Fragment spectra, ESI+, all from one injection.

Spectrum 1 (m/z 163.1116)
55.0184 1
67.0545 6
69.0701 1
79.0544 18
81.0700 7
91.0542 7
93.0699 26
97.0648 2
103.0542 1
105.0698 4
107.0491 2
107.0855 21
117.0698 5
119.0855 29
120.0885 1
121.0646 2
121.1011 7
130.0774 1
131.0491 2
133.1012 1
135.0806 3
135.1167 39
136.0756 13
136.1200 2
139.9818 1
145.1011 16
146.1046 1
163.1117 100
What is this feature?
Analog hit: 3-(2-methylpropyl)-3a,4,5,6-tetrahydro-2-benzofuran-1(3h)-one | CC(C)CC1OC(=O)C2=CCCCC21 | [M+H-H2O]+ | delta -14.0157 | -CH2. Ion formula C11H15O+. The scaffold is a hypothesis. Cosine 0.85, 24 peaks. Observed at 2.7 min.
Annotated peaks: m/z 55.0184 C3H3O+; m/z 67.0545 C5H7+ loss of C6H8O; m/z 69.0701 C5H9+ loss of C6H6O; m/z 79.0544 C6H7+ loss of C5H8O; m/z 81.0700 C6H9+ loss of C5H6O; m/z 91.0542 C7H7+ loss of C4H8O; m/z 93.0699 C7H9+ loss of C4H6O; m/z 97.0648 C6H9O+ loss of C5H6; m/z 103.0542 C8H7+ loss of C3H8O; m/z 105.0698 C8H9+ loss of C3H6O; m/z 107.0491 C7H7O+ loss of C4H8; m/z 107.0855 C8H11+ loss of C3H4O; m/z 117.0698 C9H9+ loss of C2H6O; m/z 119.0855 C9H11+ loss of C2H4O; m/z 121.0646 C8H9O+ loss of C3H6; m/z 121.1011 C9H13+ loss of C2H2O; m/z 133.1012 C10H13+ loss of CH2O; m/z 135.0806 C9H11O+ loss of C2H4; m/z 135.1167 C10H15+ loss of CO; m/z 145.1011 C11H13+ loss of H2O; m/z 163.1117 C11H15O+ (precursor)

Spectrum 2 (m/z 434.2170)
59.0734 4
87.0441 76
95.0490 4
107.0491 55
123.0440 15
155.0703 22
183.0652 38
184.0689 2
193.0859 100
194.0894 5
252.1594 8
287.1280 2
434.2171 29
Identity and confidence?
Level 4: C23H32NO7+. Observed at 2.7 min.
Annotated peaks: m/z 87.0441 C4H7O2+; m/z 107.0491 C7H7O+; m/z 123.0440 C7H7O2+; m/z 155.0703 C8H11O3+; m/z 183.0652 C9H11O4+; m/z 193.0859 C11H13O3+; m/z 252.1594 C14H22NO3+; m/z 434.2171 C23H32NO7+ (precursor)

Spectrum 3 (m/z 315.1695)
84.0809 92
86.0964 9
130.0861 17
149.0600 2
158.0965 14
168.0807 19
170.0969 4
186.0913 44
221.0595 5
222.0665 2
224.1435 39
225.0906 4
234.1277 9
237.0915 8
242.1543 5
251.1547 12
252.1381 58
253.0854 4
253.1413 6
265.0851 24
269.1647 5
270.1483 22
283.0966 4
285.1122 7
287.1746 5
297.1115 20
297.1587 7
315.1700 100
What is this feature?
The ion is C18H23N2O3+. Confidence 0.91. Observed at 2.7 min.
Annotated peaks: m/z 84.0809 C5H10N+; m/z 86.0964 C5H12N+; m/z 130.0861 C6H12NO2+; m/z 158.0965 C11H12N+; m/z 168.0807 C12H10N+; m/z 170.0969 C12H12N+; m/z 186.0913 C12H12NO+; m/z 224.1435 C16H18N+ loss of C2H5NO3; m/z 225.0906 C15H13O2+ loss of C3H10N2O; m/z 234.1277 C17H16N+ loss of CH7NO3; m/z 237.0915 C16H13O2+ loss of C2H10N2O; m/z 242.1543 C16H20NO+ loss of C2H3NO2; m/z 251.1547 C17H19N2+ loss of CH2O2 + H2O; m/z 252.1381 C17H18NO+ loss of CH5NO2; m/z 269.1647 C17H21N2O+ loss of CH2O2; m/z 270.1483 C17H20NO2+ loss of CH3NO; m/z 287.1746 C17H23N2O2+ loss of CO; m/z 297.1587 C18H21N2O2+ loss of H2O; m/z 315.1700 C18H23N2O3+ (precursor)

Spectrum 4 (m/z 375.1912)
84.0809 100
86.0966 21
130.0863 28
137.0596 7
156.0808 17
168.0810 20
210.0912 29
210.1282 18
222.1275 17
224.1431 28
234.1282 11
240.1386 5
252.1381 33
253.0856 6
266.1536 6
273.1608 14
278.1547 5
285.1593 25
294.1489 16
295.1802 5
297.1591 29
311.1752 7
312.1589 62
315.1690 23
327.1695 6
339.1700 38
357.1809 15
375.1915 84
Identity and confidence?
Likely formula C20H26N2O5 ([M+H]+, ion C20H27N2O5+). Confidence 0.87. Observed at 2.7 min.
Annotated peaks: m/z 84.0809 C5H10N+; m/z 86.0966 C5H12N+; m/z 130.0863 C6H12NO2+; m/z 137.0596 C8H9O2+; m/z 156.0808 C11H10N+; m/z 168.0810 C12H10N+; m/z 210.0912 C14H12NO+; m/z 210.1282 C15H16N+; m/z 222.1275 C16H16N+; m/z 224.1431 C16H18N+; m/z 234.1282 C17H16N+; m/z 240.1386 C16H18NO+; m/z 252.1381 C17H18NO+; m/z 266.1536 C18H20NO+; m/z 273.1608 C16H21N2O2+; m/z 278.1547 C19H20NO+ loss of CH7NO4; m/z 285.1593 C17H21N2O2+ loss of C3H6O3; m/z 294.1489 C19H20NO2+ loss of CH7NO3; m/z 295.1802 C19H23N2O+ loss of CH4O4; m/z 297.1591 C18H21N2O2+ loss of C2H6O3; m/z 311.1752 C19H23N2O2+ loss of CH2O2 + H2O; m/z 312.1589 C19H22NO3+ loss of CH5NO2; m/z 315.1690 C18H23N2O3+ loss of C2H4O2; m/z 327.1695 C19H23N2O3+ loss of CH4O2; m/z 339.1700 C20H23N2O3+ loss of 2 H2O; m/z 357.1809 C20H25N2O4+ loss of H2O; m/z 375.1915 C20H27N2O5+ (precursor)

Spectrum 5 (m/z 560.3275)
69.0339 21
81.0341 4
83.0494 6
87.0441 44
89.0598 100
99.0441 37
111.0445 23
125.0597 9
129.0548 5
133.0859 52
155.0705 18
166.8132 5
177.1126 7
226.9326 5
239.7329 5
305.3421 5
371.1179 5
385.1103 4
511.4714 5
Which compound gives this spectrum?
Likely formula C24H46O13 ([M+NH4]+, ion C24H50NO13+). Confidence 0.95. Observed at 2.8 min.
Annotated peaks: m/z 69.0339 C4H5O+; m/z 83.0494 C5H7O+; m/z 87.0441 C4H7O2+; m/z 89.0598 C4H9O2+; m/z 99.0441 C5H7O2+; m/z 111.0445 C6H7O2+; m/z 125.0597 C7H9O2+; m/z 129.0548 C6H9O3+; m/z 133.0859 C6H13O3+; m/z 155.0705 C8H11O3+; m/z 177.1126 C8H17O4+

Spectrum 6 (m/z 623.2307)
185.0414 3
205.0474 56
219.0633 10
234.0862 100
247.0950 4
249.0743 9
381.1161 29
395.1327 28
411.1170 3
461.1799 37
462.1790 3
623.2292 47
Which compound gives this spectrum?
Likely formula C28H40O14 ([M+Na]+, ion C28H40NaO14+). Class: Lignan glycosides. Confidence 0.96. Observed at 2.9 min.
Annotated peaks: m/z 205.0474 C9H10NaO4+; m/z 219.0633 C10H12NaO4+; m/z 234.0862 C11H15NaO4+•; m/z 247.0950 C12H16NaO4+; m/z 249.0743 C11H14NaO5+; m/z 381.1161 C16H22NaO9+; m/z 623.2292 C28H40NaO14+ (precursor)
Possible structures for C28H40O14 [M+Na]+ (probability): COc1cc(CCCO)cc(OC)c1OC(CO)C(O)c1cc(OC)c(OC2OC(CO)C(O)C(O)C2O)c(OC)c1 (in silico): 0.16; something else: 0.84

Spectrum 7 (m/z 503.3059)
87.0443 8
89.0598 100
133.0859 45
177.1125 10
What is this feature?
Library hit: undecaethylene glycol; C22H46O12; [M+H]+; OCCOCCOCCOCCOCCOCCOCCOCCOCCOCCOCCO. Compound class: Organic oxygen compounds > Organooxygen compounds. Observed at 2.9 min.
Annotated peaks: m/z 87.0443 C4H7O2+; m/z 89.0598 C4H9O2+ (*CCOCCO); m/z 133.0859 C6H13O3+ (*CCOCCOCCO); m/z 177.1125 C8H17O4+ (*CCOCCOCCOCCO)

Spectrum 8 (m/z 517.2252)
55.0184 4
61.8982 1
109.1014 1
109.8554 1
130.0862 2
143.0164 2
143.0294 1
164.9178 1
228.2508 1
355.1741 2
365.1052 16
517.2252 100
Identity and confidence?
The ion is C22H38NaO12+. Confidence 0.91. Observed at 2.9 min.
Annotated peaks: m/z 55.0184 C3H3O+; m/z 109.1014 C8H13+; m/z 365.1052 C12H22NaO11+; m/z 517.2252 C22H38NaO12+ (precursor)

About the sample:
Sample origin: Homo sapiens
MS platform: Q Exactive
Method: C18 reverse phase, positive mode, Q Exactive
Extract: ethanol-water (9:1)
Time: visit 1
Treatment: sleep restriction/sleep loss
Material: stool
Data set: ONR Primary - Stool
Tags: metabolomics, GNPS, Humans, Sleep
